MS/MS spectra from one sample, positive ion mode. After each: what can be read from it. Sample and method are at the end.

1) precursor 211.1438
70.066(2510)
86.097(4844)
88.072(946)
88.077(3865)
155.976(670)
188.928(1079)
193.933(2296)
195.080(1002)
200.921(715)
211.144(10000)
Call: The ion is C11H19N2O2+. (p = 0.96). RT 0.2 min.
Assigned peaks: 70.066 C4H8N+; 86.097 C5H12N+; 88.077 C4H10NO+; 211.144 precursor

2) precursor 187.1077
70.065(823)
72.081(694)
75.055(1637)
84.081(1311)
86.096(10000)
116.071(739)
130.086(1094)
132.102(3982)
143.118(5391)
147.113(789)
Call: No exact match. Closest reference: Gly-Ile, CCC(C)C(NC(=O)CN)C(=O)O ([M+H]+ 189.1234), shifted by -2.0157 (-H2). That gives C8H14N2O3 ([M+H]+). The link is tentative. RT 0.6 min.
Assigned peaks: 70.065 C4H8N+; 72.081 C4H10N+; 75.055 C2H7N2O+; 84.081 C5H10N+; 86.096 C5H12N+; 116.071 C5H10NO2+ (loss of C3H5NO); 130.086 C6H12NO2+ (loss of C2H3NO); 132.102 C6H14NO2+ (loss of C2HNO); 143.118 C7H15N2O+ (loss of CO2)

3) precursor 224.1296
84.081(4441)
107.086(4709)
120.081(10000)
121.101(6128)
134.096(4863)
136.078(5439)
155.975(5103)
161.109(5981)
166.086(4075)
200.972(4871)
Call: The ion is C12H18NO3+. Class: Carboxylic acids and derivatives. (p = 0.92). RT 1.3 min.
Assigned peaks: 84.081 C5H10N+; 107.086 C8H11+; 120.081 C8H10N+; 121.101 C9H13+; 134.096 C9H12N+ (loss of C3H6O3); 166.086 C9H12NO2+ (loss of C3H6O)

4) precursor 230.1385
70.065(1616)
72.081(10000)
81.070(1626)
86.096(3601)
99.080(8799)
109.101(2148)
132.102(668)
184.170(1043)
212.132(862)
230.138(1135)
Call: C11H20NO4+; most likely C11H19NO4 as [M+H]+. No structure assigned. Class: Carboxylic acids and derivatives. (p = 0.89). RT 2.3 min.
Assigned peaks: 70.065 C4H8N+; 72.081 C4H10N+; 81.070 C6H9+; 86.096 C5H12N+; 99.080 C6H11O+; 109.101 C8H13+; 132.102 C6H14NO2+ (loss of C5H6O2); 230.138 precursor

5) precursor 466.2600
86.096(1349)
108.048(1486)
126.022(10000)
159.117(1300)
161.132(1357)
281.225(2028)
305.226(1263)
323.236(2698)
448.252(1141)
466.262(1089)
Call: The ion is C25H40NO5S+. Class: Steroids and steroid derivatives. (p = 1.00). RT 2.9 min.
Assigned peaks: 86.096 C5H12N+; 108.048 C3H10NOS+; 126.022 C2H8NO3S+; 159.117 C12H15+; 161.132 C12H17+; 281.225 C21H29+; 305.226 C23H29+; 323.236 C23H31O+; 448.252 C25H38NO4S+ (loss of H2O); 466.262 precursor

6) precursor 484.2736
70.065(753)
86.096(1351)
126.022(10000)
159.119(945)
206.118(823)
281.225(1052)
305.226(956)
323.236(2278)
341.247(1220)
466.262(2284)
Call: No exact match. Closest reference: taurohyocholic acid, CC(CCC(=O)NCCS(=O)(=O)O)C1CCC2C3C(O)C(O)C4CC(O)CCC4(C)C3CCC12C ([M+H-H2O]+ 498.2884), shifted by -14.0157 (-CH2). That gives C25H42NO6S+. The scaffold is a hypothesis. RT 2.9 min.
Assigned peaks: 126.022 C2H8NO3S+; 305.226 C23H29+; 323.236 C23H31O+; 341.247 C23H33O2+; 466.262 C25H40NO5S+ (loss of H2O)

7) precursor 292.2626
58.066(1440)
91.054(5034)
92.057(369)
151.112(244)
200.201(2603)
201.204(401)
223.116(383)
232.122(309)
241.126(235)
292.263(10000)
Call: C19H34NO+; most likely C19H34NO as [M]+. No structure assigned. Class: Benzene and substituted derivatives. (p = 0.94). RT 3.4 min.
Chance of each structure for C19H34NO [M]+: C[N+](C)(CCCCCCCCCCO)Cc1ccccc1 (in silico) 22%; not listed 78%
Assigned peaks: 58.066 C3H8N+; 91.054 C7H7+; 151.112 C10H15O+; 200.201 C12H26NO+ (loss of C7H8); 292.263 precursor

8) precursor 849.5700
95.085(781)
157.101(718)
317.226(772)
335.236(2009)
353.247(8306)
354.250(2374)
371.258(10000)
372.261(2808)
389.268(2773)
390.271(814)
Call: The ion is C48H81O12+. Class: Steroids and steroid derivatives. (p = 1.00). RT 3.4 min.
Chance of each structure for C24H40O6 [2M+H]+: CC(CCC(=O)O)C1CCC2C3C(O)C(O)C4CC(O)CCC4(C)C3CC(O)C12C 30%; 1beta-Hydroxycholic acid, CC(CCC(=O)O)C1CCC2C3C(O)CC4CC(O)CC(O)C4(C)C3CC(O)C12C 7%; 2b-Hydroxycholate, CC(CCC(=O)O)C1CCC2C3C(O)CC4CC(O)C(O)CC4(C)C3CC(O)C12C 6%; CC(CCC(=O)O)C1CCC2C3C(O)CC4(O)CC(O)CCC4(C)C3CC(O)C12C 4%; not listed 53%
Assigned peaks: 95.085 C7H11+; 157.101 C12H13+; 317.226 C24H29+; 335.236 C24H31O+; 353.247 C24H33O2+; 371.258 C24H35O3+; 389.268 C24H37O4+

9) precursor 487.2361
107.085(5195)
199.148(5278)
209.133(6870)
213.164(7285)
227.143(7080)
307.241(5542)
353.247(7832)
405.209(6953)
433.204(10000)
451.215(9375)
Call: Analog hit: 3-alpha-7-beta-12-keto | CC(CCC(=O)O)C1CCC2C3C(O)CC4CC(O)CCC4(C)C3CC(=O)C12C | [M+H]+ | delta +79.9568 | +O3S. Likely C24H38O8S, observed as [M+H]+. The scaffold is a hypothesis. RT 3.4 min.
Assigned peaks: 107.085 C8H11+; 199.148 C15H19+; 209.133 C16H17+; 213.164 C16H21+; 227.143 C16H19O+; 307.241 C23H31+; 405.209 C23H33O4S+ (loss of CH6O4); 433.204 C24H33O5S+ (loss of 3 H2O); 451.215 C24H35O6S+ (loss of 2 H2O)

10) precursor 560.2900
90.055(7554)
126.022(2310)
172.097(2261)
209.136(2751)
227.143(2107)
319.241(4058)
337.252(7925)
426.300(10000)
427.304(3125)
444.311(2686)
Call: C27H46NO9S+; most likely C27H45NO9S as [M+H]+. No structure assigned. Class: Steroids and steroid derivatives. (p = 0.97). RT 3.6 min.
Assigned peaks: 90.055 C3H8NO2+; 126.022 C2H8NO3S+; 172.097 C8H14NO3+; 209.136 C13H21S+; 227.143 C16H19O+; 319.241 C24H31+; 337.252 C24H33O+; 426.300 C24H42O6+•; 444.311 C24H46NO4S+

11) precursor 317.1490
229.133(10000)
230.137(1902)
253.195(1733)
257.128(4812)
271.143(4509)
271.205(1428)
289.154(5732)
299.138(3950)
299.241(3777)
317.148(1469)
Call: The ion is C17H21N2O4+. (p = 0.99). RT 3.8 min.
Assigned peaks: 229.133 C14H17N2O+ (loss of C3H4O3); 257.128 C15H17N2O2+ (loss of C2H4O2); 271.143 C16H19N2O2+ (loss of CH2O2); 289.154 C16H21N2O3+ (loss of CO); 299.138 C17H19N2O3+ (loss of H2O); 317.148 precursor

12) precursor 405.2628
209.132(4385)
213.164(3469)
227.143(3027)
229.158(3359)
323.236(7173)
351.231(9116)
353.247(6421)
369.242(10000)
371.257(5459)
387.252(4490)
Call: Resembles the [M+H-2H2O]+ spectrum of 3alpha,6beta,7beta,12alpha-Tetrahydroxy-5beta-cholan-24-oic Acid (CC(CCC(=O)O)C1CCC2C3C(O)C(O)C4CC(O)CCC4(C)C3CC(O)C12C, m/z 389.2686); the precursor differs by +O. That gives C24H37O5+. The scaffold is a hypothesis. RT 3.9 min.
Assigned peaks: 209.132 C16H17+; 213.164 C16H21+; 227.143 C16H19O+; 229.158 C16H21O+; 323.236 C23H31O+ (loss of CH6O4); 351.231 C24H31O2+ (loss of 3 H2O); 369.242 C24H33O3+ (loss of 2 H2O); 387.252 C24H35O4+ (loss of H2O)

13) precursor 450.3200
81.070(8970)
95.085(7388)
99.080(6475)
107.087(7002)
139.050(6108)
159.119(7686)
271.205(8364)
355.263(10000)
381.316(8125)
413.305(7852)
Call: The ion is C26H44NO5+. (p = 0.99). RT 3.9 min.
Assigned peaks: 81.070 C6H9+; 95.085 C7H11+; 99.080 C6H11O+; 271.205 C19H27O+; 355.263 C24H35O2+ (loss of C2H9NO3)

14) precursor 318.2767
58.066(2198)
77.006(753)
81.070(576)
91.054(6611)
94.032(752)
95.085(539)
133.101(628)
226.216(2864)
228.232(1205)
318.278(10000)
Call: C21H36NO+; most likely C21H36NO as [M]+. No structure assigned. Class: Benzene and substituted derivatives. (p = 0.91). RT 4.0 min.
Chance of each structure for C21H36NO [M]+: CC(=O)CCCCCCCCCC[N+](C)(C)Cc1ccccc1 (in silico) 17%; not listed 83%
Assigned peaks: 58.066 C3H8N+; 81.070 C6H9+; 91.054 C7H7+; 95.085 C7H11+; 133.101 C10H13+; 226.216 C14H28NO+ (loss of C7H8); 228.232 C14H30NO+ (loss of C7H6); 318.278 precursor

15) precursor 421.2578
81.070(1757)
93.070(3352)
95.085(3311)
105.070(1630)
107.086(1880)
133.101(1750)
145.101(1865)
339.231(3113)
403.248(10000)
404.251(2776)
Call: Level 3: related to the [M+H]+ ion of Digitoxigenin, CC12CCC(O)CC1CCC1C2CCC2(C)C(C3=CC(=O)OC3)CCC12O, with +CH2O2 (+46.0055 Da). Likely C24H36O6, observed as [M+H]+. Treat the relationship as a lead only. RT 4.1 min.
Assigned peaks: 81.070 C6H9+; 93.070 C7H9+; 95.085 C7H11+; 105.070 C8H9+; 107.086 C8H11+; 133.101 C10H13+; 145.101 C11H13+; 339.231 C23H31O2+ (loss of CH6O4); 403.248 C24H35O5+ (loss of H2O)

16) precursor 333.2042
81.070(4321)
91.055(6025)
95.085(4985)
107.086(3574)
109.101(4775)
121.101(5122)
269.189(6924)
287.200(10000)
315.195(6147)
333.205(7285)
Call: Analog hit: a known compound | CC1CCC2(CO)C(C(=O)O)=CCCC2C1(C)CCC(CO)CCO | [M+H-2H2O]+ | delta +13.9793 | +O -H2. That gives C20H29O4+. The formula is firmer than the structure. RT 4.2 min.
Assigned peaks: 81.070 C6H9+; 91.055 C7H7+; 95.085 C7H11+; 107.086 C8H11+; 109.101 C8H13+; 121.101 C9H13+; 269.189 C19H25O+ (loss of CH2O2 + H2O); 287.200 C19H27O2+ (loss of CH2O2); 315.195 C20H27O3+ (loss of H2O); 333.205 precursor

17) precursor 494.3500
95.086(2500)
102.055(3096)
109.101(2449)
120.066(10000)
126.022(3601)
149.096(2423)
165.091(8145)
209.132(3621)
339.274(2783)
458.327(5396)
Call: Level 3: C28H47NO6 | [M+H]+ | Thr-UDCA or isomer | CC(O)C(NC(=O)CCC(C)C1CCC2C3C(O)CC4CC(O)CCC4(C)C3CCC12C)C(=O)O Ambiguous: Thr-HDCA (CC(O)C(NC(=O)CCC(C)C1CCC2C3CC(O)C4CC(O)CCC4(C)C3CCC12C)C(=O)O) fits too. RT 4.5 min.
Assigned peaks: 95.086 C7H11+; 102.055 C4H8NO2+; 109.101 C8H13+; 120.066 C4H10NO3+; 458.327 C28H44NO4+ (loss of 2 H2O)

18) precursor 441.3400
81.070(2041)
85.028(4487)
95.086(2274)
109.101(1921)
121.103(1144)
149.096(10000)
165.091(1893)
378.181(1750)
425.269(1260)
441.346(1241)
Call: The ion is C29H45O3+. (p = 1.00). RT 4.9 min.
Chance of each structure: 13'-hydroxy-alpha-tocotrienol, CC(=CCCC(C)=CCCC(C)=CCCC1(C)CCc2c(C)c(O)c(C)c(C)c2O1)CO as [M+H]+ 10%; CC(C)C1=C2C3CCC4C(C)(CCC5C(C)(C)C(O)CCC54C)C3CCC2(C=O)CC1=O as [M+H]+ 6%; CC(=CCCC(C)=CCCC(C)=CCCC(C)(O)CCc1c(C)c(O)c(C)c(C)c1O)CO as [M+H-H2O]+ 4%; CC1C(=O)CCC2C3(C)CCC4CC5CC(C)(C)CCC5(C)CC4(C)C3C(=O)CC12C=O as [M+H]+ 3%; not listed 77%
Assigned peaks: 81.070 C6H9+; 85.028 C4H5O2+; 95.086 C7H11+; 109.101 C8H13+; 149.096 C10H13O+; 165.091 C10H13O2+

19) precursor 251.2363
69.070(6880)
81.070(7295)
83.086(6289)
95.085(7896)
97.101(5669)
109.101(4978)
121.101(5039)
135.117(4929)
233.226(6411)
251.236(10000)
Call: The ion is C17H31O+. (p = 1.00). RT 5.4 min.
Assigned peaks: 69.070 C5H9+; 81.070 C6H9+; 83.086 C6H11+; 95.085 C7H11+; 97.101 C7H13+; 109.101 C8H13+; 121.101 C9H13+; 135.117 C10H15+; 233.226 C17H29+ (loss of H2O); 251.236 precursor

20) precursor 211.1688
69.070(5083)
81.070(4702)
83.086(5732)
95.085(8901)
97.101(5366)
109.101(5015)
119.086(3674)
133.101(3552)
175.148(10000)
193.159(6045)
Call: The ion is C13H23O2+. (p = 1.00). RT 5.4 min.
Assigned peaks: 69.070 C5H9+; 81.070 C6H9+; 83.086 C6H11+; 95.085 C7H11+; 97.101 C7H13+; 109.101 C8H13+; 133.101 C10H13+ (loss of C3H10O2); 175.148 C13H19+ (loss of 2 H2O); 193.159 C13H21O+ (loss of H2O)

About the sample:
Organism: Mus musculus
MS platform: Q Exactive
Treatment: air (control)
Time: age 12.5 weeks
Material: feces
Health: healthy
Genotype: Ldlr knockout
Medium: high-fat diet
Method: RPLC positive mode Q Exactive
Project: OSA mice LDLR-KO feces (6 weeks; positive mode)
